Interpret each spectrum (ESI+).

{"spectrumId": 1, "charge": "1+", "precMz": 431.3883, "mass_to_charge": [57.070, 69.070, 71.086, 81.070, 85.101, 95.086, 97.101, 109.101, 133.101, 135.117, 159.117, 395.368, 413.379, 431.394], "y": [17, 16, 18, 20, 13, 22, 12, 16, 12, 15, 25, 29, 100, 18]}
Ion C29H51O2+, likely [M+H]+ of C29H50O2; structure open. Class: Steroids and steroid derivatives. Estimated probability 0.95. Retention time: 419 s.
Assigned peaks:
- m/z 57.070 C4H9+
- m/z 69.070 C5H9+
- m/z 71.086 C5H11+
- m/z 81.070 C6H9+
- m/z 85.101 C6H13+
- m/z 95.086 C7H11+
- m/z 97.101 C7H13+
- m/z 109.101 C8H13+
- m/z 133.101 C10H13+
- m/z 135.117 C10H15+
- m/z 159.117 C12H15+
- m/z 395.368 C29H47+ (2 H2O lost)
- m/z 413.379 C29H49O+ (H2O lost)
- m/z 431.394 C29H51O2+ (precursor)
Structure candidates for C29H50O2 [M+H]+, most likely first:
- Stigmast-4-ene-3,6-diol, CCC(CCC(C)C1CCC2C3CC(O)C4=CC(O)CCC4(C)C3CCC12C)C(C)C (0.19)
- CCC(CCC(C)C1CCC2C3CC4OC45CC(O)CCC5(C)C3CCC12C)C(C)C (0.04)
- 24-Ethylcholest-14-ene-3,16-diol, CCC(CCC(C)C1C(O)C=C2C3CCC4CC(O)CCC4(C)C3CCC21C)C(C)C (0.04)
- none of these (0.73)

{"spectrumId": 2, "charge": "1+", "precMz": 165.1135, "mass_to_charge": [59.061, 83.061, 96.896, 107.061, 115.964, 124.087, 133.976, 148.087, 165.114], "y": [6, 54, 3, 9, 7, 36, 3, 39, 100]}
Ion formula C8H13N4+; adduct and structure open. Estimated probability 1.00. Retention time: 511 s.
Assigned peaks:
- m/z 59.061 C2H7N2+
- m/z 83.061 C4H7N2+ (C4H6N2 lost)
- m/z 107.061 C6H7N2+ (C2H6N2 lost)
- m/z 124.087 C6H10N3+ (C2H3N lost)
- m/z 148.087 C8H10N3+ (NH3 lost)
- m/z 165.114 C8H13N4+ (precursor)

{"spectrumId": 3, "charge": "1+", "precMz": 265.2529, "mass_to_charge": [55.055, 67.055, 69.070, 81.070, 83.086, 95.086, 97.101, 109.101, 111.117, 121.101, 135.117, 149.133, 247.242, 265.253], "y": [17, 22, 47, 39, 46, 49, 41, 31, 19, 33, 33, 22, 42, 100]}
Ion formula C18H33O+; adduct and structure open. Estimated probability 1.00. Retention time: 407 s.
Assigned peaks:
- m/z 55.055 C4H7+
- m/z 67.055 C5H7+
- m/z 69.070 C5H9+
- m/z 81.070 C6H9+
- m/z 83.086 C6H11+
- m/z 95.086 C7H11+
- m/z 97.101 C7H13+
- m/z 109.101 C8H13+
- m/z 111.117 C8H15+
- m/z 121.101 C9H13+
- m/z 135.117 C10H15+
- m/z 149.133 C11H17+
- m/z 247.242 C18H31+ (H2O lost)
- m/z 265.253 C18H33O+ (precursor)

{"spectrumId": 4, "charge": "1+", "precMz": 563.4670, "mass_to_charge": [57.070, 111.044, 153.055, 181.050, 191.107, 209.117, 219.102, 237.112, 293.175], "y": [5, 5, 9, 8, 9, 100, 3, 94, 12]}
Ion formula C35H63O5+; adduct and structure open. Estimated probability 0.98. Retention time: 493 s.
Assigned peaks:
- m/z 57.070 C4H9+
- m/z 111.044 C6H7O2+
- m/z 153.055 C8H9O3+
- m/z 181.050 C9H9O4+
- m/z 191.107 C12H15O2+
- m/z 209.117 C12H17O3+
- m/z 237.112 C13H17O4+
- m/z 293.175 C17H25O4+

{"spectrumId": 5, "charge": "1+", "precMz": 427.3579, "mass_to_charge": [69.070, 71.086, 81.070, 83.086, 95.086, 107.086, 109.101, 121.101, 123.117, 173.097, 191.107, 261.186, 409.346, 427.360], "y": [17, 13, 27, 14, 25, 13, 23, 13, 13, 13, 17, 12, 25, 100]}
Ion formula C29H47O2+; adduct and structure open. Class: Steroids and steroid derivatives. Estimated probability 0.98. Retention time: 410 s.
Assigned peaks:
- m/z 69.070 C5H9+
- m/z 71.086 C5H11+
- m/z 81.070 C6H9+
- m/z 83.086 C6H11+
- m/z 95.086 C7H11+
- m/z 107.086 C8H11+
- m/z 109.101 C8H13+
- m/z 121.101 C9H13+
- m/z 123.117 C9H15+
- m/z 173.097 C12H13O+
- m/z 191.107 C12H15O2+
- m/z 261.186 C17H25O2+
- m/z 409.346 C29H45O+ (H2O lost)
- m/z 427.360 C29H47O2+ (precursor)

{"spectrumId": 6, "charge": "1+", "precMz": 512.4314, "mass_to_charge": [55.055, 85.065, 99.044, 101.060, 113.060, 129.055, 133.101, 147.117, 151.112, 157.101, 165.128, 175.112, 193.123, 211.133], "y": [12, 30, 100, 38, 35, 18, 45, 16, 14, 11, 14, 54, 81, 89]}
Ion formula probably C30H58NO5+. Estimated probability 0.78. Retention time: 452 s.
Assigned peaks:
- m/z 55.055 C4H7+
- m/z 85.065 C5H9O+
- m/z 99.044 C5H7O2+
- m/z 101.060 C5H9O2+
- m/z 113.060 C6H9O2+
- m/z 129.055 C6H9O3+
- m/z 133.101 C10H13+
- m/z 147.117 C11H15+
- m/z 151.112 C10H15O+
- m/z 157.101 C12H13+
- m/z 165.128 C11H17O+
- m/z 175.112 C12H15O+
- m/z 193.123 C12H17O2+
- m/z 211.133 C12H19O3+

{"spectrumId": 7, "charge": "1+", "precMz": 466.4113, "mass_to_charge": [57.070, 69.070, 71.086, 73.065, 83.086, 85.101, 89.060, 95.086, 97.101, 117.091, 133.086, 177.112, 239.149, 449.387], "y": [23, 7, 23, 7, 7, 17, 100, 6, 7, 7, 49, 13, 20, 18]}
Ion C25H56NO6+, likely [M+NH4]+ of C25H52O6; structure open. Class: Organooxygen compounds. Estimated probability 0.92. Retention time: 406 s.
Assigned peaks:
- m/z 57.070 C4H9+
- m/z 69.070 C5H9+
- m/z 71.086 C5H11+
- m/z 73.065 C4H9O+
- m/z 83.086 C6H11+
- m/z 85.101 C6H13+
- m/z 95.086 C7H11+
- m/z 97.101 C7H13+
- m/z 117.091 C6H13O2+
- m/z 239.149 C10H23O6+
Structure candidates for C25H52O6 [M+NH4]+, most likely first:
- CCCCCCCCCCCCCCCOCCOCCOCCOCCOCCO (0.30)
- none of these (0.70)

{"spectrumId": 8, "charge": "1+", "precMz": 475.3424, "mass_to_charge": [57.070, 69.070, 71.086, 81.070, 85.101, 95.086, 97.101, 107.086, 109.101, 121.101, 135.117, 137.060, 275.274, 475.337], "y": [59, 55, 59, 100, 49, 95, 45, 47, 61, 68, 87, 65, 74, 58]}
Unassigned. Retention time: 405 s.

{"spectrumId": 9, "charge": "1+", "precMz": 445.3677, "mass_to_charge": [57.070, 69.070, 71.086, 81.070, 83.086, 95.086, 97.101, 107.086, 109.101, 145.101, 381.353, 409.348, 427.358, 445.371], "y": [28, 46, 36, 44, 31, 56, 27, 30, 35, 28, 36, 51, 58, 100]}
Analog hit: cholestan-6-oxo-3,5-diol (LMST01010126) | CC(C)CCCC(C)C1CCC2C3CC(=O)C4(O)CC(O)CCC4(C)C3CCC12C | [M+H-H2O]+ | delta +44.0262 | +C2H4O. 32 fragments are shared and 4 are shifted. That gives C29H49O3+. The scaffold is a hypothesis. Retention time: 424 s.
Assigned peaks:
- m/z 57.070 C4H9+
- m/z 69.070 C5H9+
- m/z 71.086 C5H11+
- m/z 81.070 C6H9+
- m/z 83.086 C6H11+
- m/z 95.086 C7H11+
- m/z 97.101 C7H13+
- m/z 107.086 C8H11+
- m/z 109.101 C8H13+
- m/z 145.101 C11H13+
- m/z 409.348 C29H45O+ (2 H2O lost)
- m/z 427.358 C29H47O2+ (H2O lost)
- m/z 445.371 C29H49O3+ (precursor)

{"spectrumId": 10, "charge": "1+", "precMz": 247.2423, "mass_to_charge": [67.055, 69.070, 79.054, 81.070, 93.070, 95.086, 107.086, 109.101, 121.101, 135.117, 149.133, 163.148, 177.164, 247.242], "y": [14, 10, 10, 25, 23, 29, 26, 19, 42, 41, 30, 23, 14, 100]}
Ion formula C18H31+; adduct and structure open. Estimated probability 1.00. Retention time: 408 s.
Assigned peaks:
- m/z 67.055 C5H7+
- m/z 69.070 C5H9+
- m/z 79.054 C6H7+
- m/z 81.070 C6H9+
- m/z 93.070 C7H9+
- m/z 95.086 C7H11+
- m/z 107.086 C8H11+
- m/z 109.101 C8H13+
- m/z 121.101 C9H13+
- m/z 135.117 C10H15+
- m/z 149.133 C11H17+ (C7H14 lost)
- m/z 163.148 C12H19+ (C6H12 lost)
- m/z 177.164 C13H21+ (C5H10 lost)
- m/z 247.242 C18H31+ (precursor)

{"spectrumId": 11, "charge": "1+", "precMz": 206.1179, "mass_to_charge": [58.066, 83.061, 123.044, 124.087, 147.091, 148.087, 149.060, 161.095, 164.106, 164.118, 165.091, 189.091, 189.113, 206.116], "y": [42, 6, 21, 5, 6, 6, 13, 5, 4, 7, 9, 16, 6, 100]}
Ion formula C12H16NO2+; adduct and structure open. Estimated probability 0.99. Retention time: 613 s.
Assigned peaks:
- m/z 58.066 C3H8N+
- m/z 123.044 C7H7O2+ (C5H9N lost)
- m/z 148.087 C10H12O+•
- m/z 149.060 C9H9O2+ (C3H7N lost)
- m/z 165.091 C10H13O2+ (C2H3N lost)
- m/z 189.091 C12H13O2+ (NH3 lost)
- m/z 206.116 C12H16NO2+ (precursor)

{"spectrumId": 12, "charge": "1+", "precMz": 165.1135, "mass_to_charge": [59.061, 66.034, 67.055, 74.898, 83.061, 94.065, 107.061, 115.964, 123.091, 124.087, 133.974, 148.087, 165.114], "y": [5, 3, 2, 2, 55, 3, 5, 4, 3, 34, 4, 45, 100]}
Ion formula C8H13N4+; adduct and structure open. Estimated probability 1.00. Retention time: 545 s.
Assigned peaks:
- m/z 59.061 C2H7N2+
- m/z 66.034 C4H4N+ (C4H9N3 lost)
- m/z 83.061 C4H7N2+ (C4H6N2 lost)
- m/z 94.065 C6H8N+ (C2H5N3 lost)
- m/z 107.061 C6H7N2+ (C2H6N2 lost)
- m/z 123.091 C7H11N2+ (CH2N2 lost)
- m/z 124.087 C6H10N3+ (C2H3N lost)
- m/z 148.087 C8H10N3+ (NH3 lost)
- m/z 165.114 C8H13N4+ (precursor)

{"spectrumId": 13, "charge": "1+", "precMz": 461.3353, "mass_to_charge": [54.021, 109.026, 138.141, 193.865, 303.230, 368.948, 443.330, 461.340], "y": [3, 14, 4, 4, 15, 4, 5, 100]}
Not annotated. Retention time: 450 s.

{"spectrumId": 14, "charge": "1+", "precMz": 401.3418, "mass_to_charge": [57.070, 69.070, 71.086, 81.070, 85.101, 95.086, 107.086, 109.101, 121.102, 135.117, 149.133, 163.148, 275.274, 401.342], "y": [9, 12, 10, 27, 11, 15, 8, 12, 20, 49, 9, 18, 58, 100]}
Ion formula C27H45O2+; adduct and structure open. Estimated probability 1.00. Retention time: 447 s.
Assigned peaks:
- m/z 57.070 C4H9+
- m/z 69.070 C5H9+
- m/z 71.086 C5H11+
- m/z 81.070 C6H9+
- m/z 85.101 C6H13+
- m/z 95.086 C7H11+
- m/z 107.086 C8H11+
- m/z 109.101 C8H13+
- m/z 121.102 C9H13+
- m/z 135.117 C10H15+
- m/z 149.133 C11H17+
- m/z 163.148 C12H19+
- m/z 275.274 C20H35+
- m/z 401.342 C27H45O2+ (precursor)

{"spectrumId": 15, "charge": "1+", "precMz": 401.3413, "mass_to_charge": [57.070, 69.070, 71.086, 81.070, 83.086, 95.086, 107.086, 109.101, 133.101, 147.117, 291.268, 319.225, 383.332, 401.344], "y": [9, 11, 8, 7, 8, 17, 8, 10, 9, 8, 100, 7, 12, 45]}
Ion formula C27H45O2+; adduct and structure open. Estimated probability 1.00. Retention time: 426 s.
Assigned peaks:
- m/z 57.070 C4H9+
- m/z 69.070 C5H9+
- m/z 71.086 C5H11+
- m/z 81.070 C6H9+
- m/z 83.086 C6H11+
- m/z 95.086 C7H11+
- m/z 107.086 C8H11+
- m/z 109.101 C8H13+
- m/z 133.101 C10H13+
- m/z 147.117 C11H15+
- m/z 291.268 C20H35O+
- m/z 383.332 C27H43O+ (H2O lost)
- m/z 401.344 C27H45O2+ (precursor)

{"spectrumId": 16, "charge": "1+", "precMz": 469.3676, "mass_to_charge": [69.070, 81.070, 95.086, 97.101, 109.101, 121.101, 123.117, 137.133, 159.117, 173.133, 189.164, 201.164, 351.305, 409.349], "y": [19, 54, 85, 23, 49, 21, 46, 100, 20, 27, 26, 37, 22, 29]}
Ion formula C31H49O3+; adduct and structure open. Estimated probability 1.00. Retention time: 425 s.
Assigned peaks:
- m/z 69.070 C5H9+
- m/z 81.070 C6H9+
- m/z 95.086 C7H11+
- m/z 97.101 C7H13+
- m/z 109.101 C8H13+
- m/z 121.101 C9H13+
- m/z 123.117 C9H15+
- m/z 137.133 C10H17+
- m/z 159.117 C12H15+
- m/z 173.133 C13H17+
- m/z 189.164 C14H21+
- m/z 201.164 C15H21+
- m/z 351.305 C26H39+

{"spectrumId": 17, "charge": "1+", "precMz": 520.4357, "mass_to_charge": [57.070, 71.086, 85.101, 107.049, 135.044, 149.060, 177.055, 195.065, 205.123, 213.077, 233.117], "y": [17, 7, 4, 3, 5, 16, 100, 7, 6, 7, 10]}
Ion C32H58NO4+, likely [M+NH4]+ of C32H54O4; structure open. Estimated probability 0.97. Retention time: 482 s.
Assigned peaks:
- m/z 57.070 C4H9+
- m/z 71.086 C5H11+
- m/z 85.101 C6H13+
- m/z 135.044 C8H7O2+
- m/z 149.060 C9H9O2+
- m/z 177.055 C10H9O3+
- m/z 195.065 C10H11O4+
- m/z 205.123 C13H17O2+
- m/z 233.117 C14H17O3+

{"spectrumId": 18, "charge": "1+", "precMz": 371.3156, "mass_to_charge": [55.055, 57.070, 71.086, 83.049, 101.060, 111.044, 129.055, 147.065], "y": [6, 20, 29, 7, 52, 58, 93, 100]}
Level 2: Di(2-ethylhexyl) adipate | C22H42O4 | [M+H]+ | CCCCC(CC)COC(=O)CCCCC(=O)OCC(CC)CCCC. Retention time: 435 s.
Assigned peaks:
- m/z 55.055 C4H7+
- m/z 57.070 C4H9+ from *CCCC
- m/z 71.086 C5H11+
- m/z 83.049 C5H7O+
- m/z 101.060 C5H9O2+
- m/z 111.044 C6H7O2+
- m/z 129.055 C6H9O3+
- m/z 147.065 C6H11O4+

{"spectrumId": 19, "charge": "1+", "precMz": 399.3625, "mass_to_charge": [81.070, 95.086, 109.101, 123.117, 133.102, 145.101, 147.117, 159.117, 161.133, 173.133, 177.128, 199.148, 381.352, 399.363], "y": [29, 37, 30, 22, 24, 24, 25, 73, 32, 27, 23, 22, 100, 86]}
Ion formula C28H47O+; adduct and structure open. Class: Steroids and steroid derivatives. Estimated probability 1.00. Retention time: 432 s.
Assigned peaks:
- m/z 81.070 C6H9+
- m/z 95.086 C7H11+
- m/z 109.101 C8H13+
- m/z 123.117 C9H15+
- m/z 133.102 C10H13+
- m/z 145.101 C11H13+
- m/z 147.117 C11H15+
- m/z 159.117 C12H15+
- m/z 161.133 C12H17+
- m/z 173.133 C13H17+
- m/z 177.128 C12H17O+
- m/z 199.148 C15H19+
- m/z 381.352 C28H45+ (H2O lost)
- m/z 399.363 C28H47O+ (precursor)
Structure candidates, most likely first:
- ergosta-5,7-dien-3betabeta-ol, CC(C)C(C)CCC(C)C1CCC2C3=CC=C4CC(O)CCC4(C)C3CCC21C as [M+H]+ (0.09)
- CC(C)C(C)CCC(C)C1CCC2C3C(O)C(O)C4CC(O)CCC4(C)C3CCC12C as [M+H-2H2O]+ (in silico) (0.03)
- none of these (0.88)

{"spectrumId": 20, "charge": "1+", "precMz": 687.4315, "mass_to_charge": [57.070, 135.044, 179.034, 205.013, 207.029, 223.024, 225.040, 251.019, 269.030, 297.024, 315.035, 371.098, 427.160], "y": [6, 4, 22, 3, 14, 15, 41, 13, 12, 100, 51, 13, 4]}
Unassigned. Retention time: 433 s.

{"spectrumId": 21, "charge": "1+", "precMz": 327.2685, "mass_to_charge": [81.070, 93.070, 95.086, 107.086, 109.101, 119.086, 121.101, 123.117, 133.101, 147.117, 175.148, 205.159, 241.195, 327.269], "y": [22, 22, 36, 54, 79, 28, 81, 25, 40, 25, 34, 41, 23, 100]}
Ion formula C23H35O+; adduct and structure open. Estimated probability 0.99. Retention time: 438 s.
Assigned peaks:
- m/z 81.070 C6H9+
- m/z 93.070 C7H9+
- m/z 95.086 C7H11+
- m/z 107.086 C8H11+
- m/z 109.101 C8H13+
- m/z 119.086 C9H11+
- m/z 121.101 C9H13+
- m/z 123.117 C9H15+
- m/z 133.101 C10H13+
- m/z 147.117 C11H15+
- m/z 175.148 C13H19+
- m/z 205.159 C14H21O+
- m/z 241.195 C18H25+ (C5H10O lost)
- m/z 327.269 C23H35O+ (precursor)

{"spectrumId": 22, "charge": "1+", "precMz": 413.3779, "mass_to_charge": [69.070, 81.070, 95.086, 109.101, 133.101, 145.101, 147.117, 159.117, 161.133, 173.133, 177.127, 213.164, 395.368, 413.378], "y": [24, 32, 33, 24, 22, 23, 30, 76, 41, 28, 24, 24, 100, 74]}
Level 3: related to the [M+H-H2O]+ ion of 7alpha-Hydroxycholesterol, CC(C)CCCC(C)C1CCC2C3C(O)C=C4CC(O)CCC4(C)C3CCC12C, with +C2H4 (+28.0313 Da). (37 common, 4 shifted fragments) Ion formula C29H49O+. Retention time: 441 s.
Assigned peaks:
- m/z 69.070 C5H9+
- m/z 81.070 C6H9+
- m/z 95.086 C7H11+
- m/z 109.101 C8H13+
- m/z 133.101 C10H13+
- m/z 145.101 C11H13+
- m/z 147.117 C11H15+
- m/z 159.117 C12H15+
- m/z 161.133 C12H17+
- m/z 173.133 C13H17+
- m/z 177.127 C12H17O+
- m/z 213.164 C16H21+
- m/z 395.368 C29H47+ (H2O lost)
- m/z 413.378 C29H49O+ (precursor)

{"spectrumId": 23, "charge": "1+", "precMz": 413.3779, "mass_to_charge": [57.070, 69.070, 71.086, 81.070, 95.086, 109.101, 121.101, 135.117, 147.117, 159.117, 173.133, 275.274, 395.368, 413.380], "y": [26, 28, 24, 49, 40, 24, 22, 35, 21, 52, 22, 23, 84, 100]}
Level 3: related to the [M+H-H2O]+ ion of 7alpha-Hydroxycholesterol, CC(C)CCCC(C)C1CCC2C3C(O)C=C4CC(O)CCC4(C)C3CCC12C, with +C2H4 (+28.0313 Da). (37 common, 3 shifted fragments) That gives C29H49O+. Retention time: 418 s.
Assigned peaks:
- m/z 57.070 C4H9+
- m/z 69.070 C5H9+
- m/z 71.086 C5H11+
- m/z 81.070 C6H9+
- m/z 95.086 C7H11+
- m/z 109.101 C8H13+
- m/z 121.101 C9H13+
- m/z 135.117 C10H15+
- m/z 147.117 C11H15+
- m/z 159.117 C12H15+
- m/z 173.133 C13H17+
- m/z 395.368 C29H47+ (H2O lost)
- m/z 413.380 C29H49O+ (precursor)

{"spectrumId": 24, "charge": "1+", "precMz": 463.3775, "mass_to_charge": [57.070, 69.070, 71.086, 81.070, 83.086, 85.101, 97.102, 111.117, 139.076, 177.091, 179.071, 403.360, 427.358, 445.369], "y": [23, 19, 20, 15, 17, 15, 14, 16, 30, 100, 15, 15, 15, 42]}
Ion formula C29H51O4+; adduct and structure open. Estimated probability 0.99. Retention time: 413 s.
Assigned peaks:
- m/z 57.070 C4H9+
- m/z 69.070 C5H9+
- m/z 71.086 C5H11+
- m/z 81.070 C6H9+
- m/z 83.086 C6H11+
- m/z 85.101 C6H13+
- m/z 97.102 C7H13+
- m/z 111.117 C8H15+
- m/z 139.076 C8H11O2+
- m/z 177.091 C11H13O2+
- m/z 179.071 C10H11O3+
- m/z 427.358 C29H47O2+ (2 H2O lost)
- m/z 445.369 C29H49O3+ (H2O lost)

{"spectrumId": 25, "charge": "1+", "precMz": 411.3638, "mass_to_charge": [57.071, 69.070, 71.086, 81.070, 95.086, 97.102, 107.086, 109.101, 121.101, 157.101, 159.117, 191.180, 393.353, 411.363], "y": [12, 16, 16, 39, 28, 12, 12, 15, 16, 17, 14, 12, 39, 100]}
Ion formula C29H47O+; adduct and structure open. Class: Steroids and steroid derivatives. Estimated probability 1.00. Retention time: 446 s.
Assigned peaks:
- m/z 57.071 C4H9+
- m/z 69.070 C5H9+
- m/z 71.086 C5H11+
- m/z 81.070 C6H9+
- m/z 95.086 C7H11+
- m/z 97.102 C7H13+
- m/z 107.086 C8H11+
- m/z 109.101 C8H13+
- m/z 121.101 C9H13+
- m/z 157.101 C12H13+
- m/z 159.117 C12H15+
- m/z 191.180 C14H23+
- m/z 393.353 C29H45+ (H2O lost)
- m/z 411.363 C29H47O+ (precursor)

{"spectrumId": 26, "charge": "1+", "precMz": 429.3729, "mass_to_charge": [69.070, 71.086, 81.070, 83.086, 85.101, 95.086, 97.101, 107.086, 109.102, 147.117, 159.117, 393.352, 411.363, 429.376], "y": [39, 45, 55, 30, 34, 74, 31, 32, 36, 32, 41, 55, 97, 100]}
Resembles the [M+H-H2O]+ spectrum of cholestan-6-oxo-3,5-diol (LMST01010126) (CC(C)CCCC(C)C1CCC2C3CC(=O)C4(O)CC(O)CCC4(C)C3CCC12C, m/z 401.3414); the precursor differs by +C2H4. (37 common, 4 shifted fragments) Ion formula C29H49O2+. Retention time: 430 s.
Assigned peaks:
- m/z 69.070 C5H9+
- m/z 71.086 C5H11+
- m/z 81.070 C6H9+
- m/z 83.086 C6H11+
- m/z 85.101 C6H13+
- m/z 95.086 C7H11+
- m/z 97.101 C7H13+
- m/z 107.086 C8H11+
- m/z 109.102 C8H13+
- m/z 147.117 C11H15+
- m/z 159.117 C12H15+
- m/z 393.352 C29H45+ (2 H2O lost)
- m/z 411.363 C29H47O+ (H2O lost)
- m/z 429.376 C29H49O2+ (precursor)

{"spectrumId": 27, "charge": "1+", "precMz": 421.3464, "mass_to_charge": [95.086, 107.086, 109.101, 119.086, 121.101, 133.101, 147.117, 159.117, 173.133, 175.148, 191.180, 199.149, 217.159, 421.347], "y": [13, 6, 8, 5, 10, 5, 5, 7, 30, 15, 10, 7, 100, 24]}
Ion formula C30H45O+; adduct and structure open. Estimated probability 0.98. Retention time: 449 s.
Assigned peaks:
- m/z 95.086 C7H11+
- m/z 107.086 C8H11+
- m/z 109.101 C8H13+
- m/z 119.086 C9H11+
- m/z 121.101 C9H13+
- m/z 133.101 C10H13+
- m/z 147.117 C11H15+
- m/z 159.117 C12H15+
- m/z 173.133 C13H17+
- m/z 175.148 C13H19+
- m/z 191.180 C14H23+
- m/z 199.149 C15H19+
- m/z 217.159 C15H21O+
- m/z 421.347 C30H45O+ (precursor)

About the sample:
Source: Homo sapiens
Instrument: Q Exactive
Time: day 25
Clinical group: Staphylococcus aureus device infection
Method: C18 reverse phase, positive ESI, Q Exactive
Treatment: bacteriophage therapy with antibiotics
Extract: methanol-water (4:1)
Material: saliva swab
Title: Bacteriophage
